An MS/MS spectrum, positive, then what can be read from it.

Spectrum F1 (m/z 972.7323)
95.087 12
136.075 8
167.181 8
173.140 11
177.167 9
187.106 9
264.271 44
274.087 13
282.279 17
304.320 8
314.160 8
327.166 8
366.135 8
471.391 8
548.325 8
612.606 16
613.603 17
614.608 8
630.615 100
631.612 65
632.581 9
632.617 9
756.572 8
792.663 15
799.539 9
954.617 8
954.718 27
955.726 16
Lipid Hex2Cer 42:2;O2 (C54H101NO13, [M+H]+); chains and positions are not fixed. (p = 0.90). tR 467 s.
Fragment ions: m/z 136.075 C8H10NO+; m/z 274.087 C18H12NO2+; m/z 282.279 C18H36NO+; m/z 314.160 C15H24NO6+; m/z 327.166 C13H27O9+; m/z 548.325 C23H50NO13+; m/z 612.606 C42H78NO+; m/z 630.615 C42H80NO2+; m/z 632.581 C37H78NO6+; m/z 954.718 C54H100NO12+ loss of H2O

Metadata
Sample origin: Homo sapiens
Mass spectrometer: maXis
Preparation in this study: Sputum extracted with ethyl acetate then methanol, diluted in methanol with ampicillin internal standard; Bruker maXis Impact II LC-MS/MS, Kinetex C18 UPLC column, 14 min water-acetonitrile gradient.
Sample: material: sputum; clinical group: cystic fibrosis; method: Bruker maXis Impact II, C18 reversed-phase LC-MS/MS; extract: ethyl acetate and methanol
Dataset: Longitudinal CF Sputum Samples
Keywords: Cystic Fibrosis
